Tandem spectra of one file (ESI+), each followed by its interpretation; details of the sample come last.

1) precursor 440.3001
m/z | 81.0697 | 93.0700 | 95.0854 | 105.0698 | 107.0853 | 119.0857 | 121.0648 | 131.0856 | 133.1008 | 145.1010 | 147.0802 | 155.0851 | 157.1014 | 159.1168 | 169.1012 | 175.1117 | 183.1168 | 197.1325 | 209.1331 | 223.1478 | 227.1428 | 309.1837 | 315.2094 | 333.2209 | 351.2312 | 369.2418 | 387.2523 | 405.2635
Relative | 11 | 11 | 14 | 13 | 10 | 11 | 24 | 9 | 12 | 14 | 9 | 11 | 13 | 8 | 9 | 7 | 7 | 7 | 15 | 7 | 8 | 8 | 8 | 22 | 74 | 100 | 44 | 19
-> Likely formula C24H38O6 ([M+NH4]+, ion C24H42NO6+). RT 5.4 min.
Peaks:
- 405.2635 = C24H37O5+ loss of H2O + NH3
- 387.2523 = C24H35O4+ loss of 2 H2O + NH3
- 369.2418 = C24H33O3+ loss of H9NO3
- 351.2312 = C24H31O2+ loss of H11NO4
- 309.1837 = C21H25O2+
- 227.1428 = C16H19O+
- 223.1478 = C17H19+
- 209.1331 = C16H17+
- 197.1325 = C15H17+
- 183.1168 = C14H15+
- 175.1117 = C12H15O+
- 169.1012 = C13H13+
- 159.1168 = C12H15+
- 157.1014 = C12H13+
- 155.0851 = C12H11+
- 147.0802 = C10H11O+
- 145.1010 = C11H13+
- 133.1008 = C10H13+
- 131.0856 = C10H11+
- 121.0648 = C8H9O+
- 119.0857 = C9H11+
- 107.0853 = C8H11+
- 105.0698 = C8H9+
- 95.0854 = C7H11+
- 93.0700 = C7H9+
- 81.0697 = C6H9+

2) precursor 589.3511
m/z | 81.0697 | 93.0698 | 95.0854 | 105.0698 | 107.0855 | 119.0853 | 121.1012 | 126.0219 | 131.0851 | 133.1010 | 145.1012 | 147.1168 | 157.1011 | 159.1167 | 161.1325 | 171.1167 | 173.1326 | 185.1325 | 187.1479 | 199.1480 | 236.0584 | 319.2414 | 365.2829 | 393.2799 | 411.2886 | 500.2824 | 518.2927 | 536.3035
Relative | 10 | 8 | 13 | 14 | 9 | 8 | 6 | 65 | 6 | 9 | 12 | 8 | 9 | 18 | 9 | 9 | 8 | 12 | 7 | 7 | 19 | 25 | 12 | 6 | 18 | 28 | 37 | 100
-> Likely formula C29H49NO8S ([M+NH4]+, ion C29H53N2O8S+). Likely class: Steroids and steroid derivatives. RT 5.4 min.
Peaks:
- 536.3035 = C29H46NO6S+ loss of 2 H2O + NH3
- 518.2927 = C29H44NO5S+ loss of H9NO3
- 500.2824 = C29H42NO4S+ loss of H11NO4
- 393.2799 = C27H37O2+
- 236.0584 = C8H14NO5S+
- 199.1480 = C15H19+
- 187.1479 = C14H19+
- 185.1325 = C14H17+
- 173.1326 = C13H17+
- 171.1167 = C13H15+
- 161.1325 = C12H17+
- 159.1167 = C12H15+
- 157.1011 = C12H13+
- 147.1168 = C11H15+
- 145.1012 = C11H13+
- 133.1010 = C10H13+
- 131.0851 = C10H11+
- 126.0219 = C2H8NO3S+
- 121.1012 = C9H13+
- 119.0853 = C9H11+
- 107.0855 = C8H11+
- 105.0698 = C8H9+
- 95.0854 = C7H11+
- 93.0698 = C7H9+
- 81.0697 = C6H9+

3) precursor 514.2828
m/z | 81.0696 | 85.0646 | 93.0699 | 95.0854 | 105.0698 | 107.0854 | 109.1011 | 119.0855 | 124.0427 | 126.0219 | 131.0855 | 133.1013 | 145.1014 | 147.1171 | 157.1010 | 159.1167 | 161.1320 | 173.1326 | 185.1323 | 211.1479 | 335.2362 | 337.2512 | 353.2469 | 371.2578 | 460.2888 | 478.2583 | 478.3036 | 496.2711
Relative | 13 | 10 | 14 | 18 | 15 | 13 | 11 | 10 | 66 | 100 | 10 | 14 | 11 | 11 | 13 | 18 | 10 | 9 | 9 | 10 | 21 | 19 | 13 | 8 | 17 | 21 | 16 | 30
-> The ion is C26H44NO7S+. RT 5.4 min.
Peaks:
- 496.2711 = C26H42NO6S+ loss of H2O
- 371.2578 = C24H35O3+
- 353.2469 = C24H33O2+
- 337.2512 = C24H33O+
- 335.2362 = C24H31O+
- 211.1479 = C16H19+
- 185.1323 = C14H17+
- 173.1326 = C13H17+
- 161.1320 = C12H17+
- 159.1167 = C12H15+
- 157.1010 = C12H13+
- 147.1171 = C11H15+
- 145.1014 = C11H13+
- 133.1013 = C10H13+
- 131.0855 = C10H11+
- 126.0219 = C2H8NO3S+
- 124.0427 = C3H10NO2S+
- 119.0855 = C9H11+
- 109.1011 = C8H13+
- 107.0854 = C8H11+
- 105.0698 = C8H9+
- 95.0854 = C7H11+
- 93.0699 = C7H9+
- 85.0646 = C5H9O+
- 81.0696 = C6H9+
Candidates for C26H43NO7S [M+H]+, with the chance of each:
- CC(CCC(=O)NCCS(=O)(=O)O)C1CCC2C3C(O)C(=O)C4CC(O)CCC4(C)C3CCC12C (in silico), p=0.05
- CC(CCC(=O)NCCS(=O)(=O)O)C1CCC2C3C(O)CC4CC(=O)CCC4(C)C3CC(O)C12C, p=0.05
- something else, p=0.90

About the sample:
Species: Mus musculus
Acquired on: Q Exactive
Extract: 70% methanol
Genotype: Baat knockout
Material: gallbladder
Project: BAAT knockout mouse metabolome
